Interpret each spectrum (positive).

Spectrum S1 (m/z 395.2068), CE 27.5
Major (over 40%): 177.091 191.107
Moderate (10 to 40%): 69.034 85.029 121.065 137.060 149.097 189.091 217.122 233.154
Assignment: Likely formula C21H30O7 ([M+H]+, ion C21H31O7+).
Fragment ions: 69.034: C4H5O+; 85.029: C4H5O2+; 121.065: C8H9O+; 137.060: C8H9O2+; 149.097: C10H13O+; 177.091: C11H13O2+; 189.091: C12H13O2+; 191.107: C12H15O2+; 233.154: C15H21O2+ loss of C6H10O5

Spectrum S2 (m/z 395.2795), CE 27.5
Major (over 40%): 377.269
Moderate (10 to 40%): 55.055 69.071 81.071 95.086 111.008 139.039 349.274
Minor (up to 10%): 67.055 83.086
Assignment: Composition C23H39O5+; not identified further.
Fragment ions: 55.055: C4H7+; 67.055: C5H7+; 69.071: C5H9+; 81.071: C6H9+; 83.086: C6H11+; 95.086: C7H11+; 111.008: C5H3O3+; 139.039: C7H7O3+; 349.274: C22H37O3+ loss of CH2O2; 377.269: C23H37O4+ loss of H2O

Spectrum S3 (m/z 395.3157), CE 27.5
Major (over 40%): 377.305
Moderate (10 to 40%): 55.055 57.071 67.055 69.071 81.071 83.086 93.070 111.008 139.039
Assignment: Composition C24H43O4+; not identified further. Likely class: Fatty Acyls.
Fragment ions: 55.055: C4H7+; 57.071: C4H9+; 67.055: C5H7+; 69.071: C5H9+; 81.071: C6H9+; 83.086: C6H11+; 93.070: C7H9+; 111.008: C5H3O3+; 139.039: C7H7O3+; 377.305: C24H41O3+ loss of H2O

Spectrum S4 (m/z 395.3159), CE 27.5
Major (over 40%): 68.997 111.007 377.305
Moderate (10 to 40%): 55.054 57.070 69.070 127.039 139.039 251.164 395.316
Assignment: Likely formula C24H42O4 ([M+H]+, ion C24H43O4+). Likely class: Fatty Acyls.
Fragment ions: 55.054: C4H7+; 57.070: C4H9+; 68.997: C3HO2+; 69.070: C5H9+; 127.039: C6H7O3+; 139.039: C7H7O3+; 251.164: C15H23O3+ loss of C9H20O; 377.305: C24H41O3+ loss of H2O; 395.316: C24H43O4+ precursor

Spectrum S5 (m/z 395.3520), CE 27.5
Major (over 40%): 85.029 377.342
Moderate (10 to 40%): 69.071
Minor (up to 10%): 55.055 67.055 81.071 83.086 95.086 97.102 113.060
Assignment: Composition C25H47O3+; not identified further.
Fragment ions: 55.055: C4H7+; 67.055: C5H7+; 69.071: C5H9+; 81.071: C6H9+; 83.086: C6H11+; 85.029: C4H5O2+; 95.086: C7H11+; 97.102: C7H13+; 113.060: C6H9O2+; 377.342: C25H45O2+ loss of H2O

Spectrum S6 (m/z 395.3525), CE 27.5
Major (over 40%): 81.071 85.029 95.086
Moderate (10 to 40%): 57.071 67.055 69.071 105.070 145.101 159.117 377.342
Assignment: Composition C25H47O3+; not identified further.
Fragment ions: 57.071: C4H9+; 67.055: C5H7+; 69.071: C5H9+; 81.071: C6H9+; 85.029: C4H5O2+; 95.086: C7H11+; 105.070: C8H9+; 145.101: C11H13+; 159.117: C12H15+; 377.342: C25H45O2+ loss of H2O

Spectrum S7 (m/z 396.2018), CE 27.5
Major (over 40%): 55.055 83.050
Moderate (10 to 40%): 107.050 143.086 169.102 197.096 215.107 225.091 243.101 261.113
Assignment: Likely formula C20H26O7 ([M+NH4]+, ion C20H30NO7+). Likely class: Prenol lipids.
Fragment ions: 55.055: C4H7+; 83.050: C5H7O+; 107.050: C7H7O+; 143.086: C11H11+; 169.102: C13H13+; 197.096: C14H13O+ loss of C6H17NO6; 215.107: C14H15O2+ loss of C6H15NO5; 261.113: C15H17O4+ loss of C5H13NO3

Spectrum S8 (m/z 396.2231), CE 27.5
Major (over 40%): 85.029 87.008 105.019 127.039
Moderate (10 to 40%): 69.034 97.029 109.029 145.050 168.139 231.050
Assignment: Composition C17H34NO9+; not identified further. Likely class: Fatty Acyls.
Fragment ions: 69.034: C4H5O+; 85.029: C4H5O2+; 87.008: C3H3O3+; 97.029: C5H5O2+; 105.019: C3H5O4+; 109.029: C6H5O2+; 127.039: C6H7O3+; 145.050: C6H9O4+; 168.139: C10H18NO+

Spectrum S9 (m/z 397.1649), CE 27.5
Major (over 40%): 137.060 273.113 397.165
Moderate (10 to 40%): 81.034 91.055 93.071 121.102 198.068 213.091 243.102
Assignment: Composition C23H25O6+; not identified further.
Fragment ions: 81.034: C5H5O+; 91.055: C7H7+; 93.071: C7H9+; 121.102: C9H13+; 137.060: C8H9O2+; 198.068: C13H10O2+•; 213.091: C14H13O2+ loss of C9H12O4; 243.102: C15H15O3+ loss of C8H10O3; 273.113: C16H17O4+ loss of C7H8O2; 397.165: C23H25O6+ precursor

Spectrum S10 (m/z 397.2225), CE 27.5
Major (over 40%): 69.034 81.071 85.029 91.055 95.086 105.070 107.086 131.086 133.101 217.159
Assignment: Composition C21H33O7+; not identified further.
Fragment ions: 69.034: C4H5O+; 81.071: C6H9+; 85.029: C4H5O2+; 91.055: C7H7+; 95.086: C7H11+; 105.070: C8H9+; 107.086: C8H11+; 131.086: C10H11+; 133.101: C10H13+; 217.159: C15H21O+ loss of C6H12O6

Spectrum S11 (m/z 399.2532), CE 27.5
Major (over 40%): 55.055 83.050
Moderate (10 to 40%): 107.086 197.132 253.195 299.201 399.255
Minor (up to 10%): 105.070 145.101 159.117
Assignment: Composition C25H35O4+; not identified further. Likely class: Prenol lipids.
Fragment ions: 55.055: C4H7+; 83.050: C5H7O+; 105.070: C8H9+; 107.086: C8H11+; 145.101: C11H13+; 159.117: C12H15+; 197.132: C15H17+; 253.195: C19H25+ loss of C6H10O4; 299.201: C20H27O2+ loss of C5H8O2; 399.255: C25H35O4+ precursor

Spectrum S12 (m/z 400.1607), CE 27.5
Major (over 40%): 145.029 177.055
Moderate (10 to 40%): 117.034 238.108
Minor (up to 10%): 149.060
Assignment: Composition C18H26NO9+; not identified further.
Fragment ions: 117.034: C8H5O+; 145.029: C9H5O2+; 149.060: C9H9O2+; 177.055: C10H9O3+; 238.108: C12H16NO4+ loss of C6H10O5

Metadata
Species named by the depositors: Helianthus annuus
Instrument: Q Exactive
Study: Reference metabolome of Helianthus annuus, several tissues, redundant spectra removed
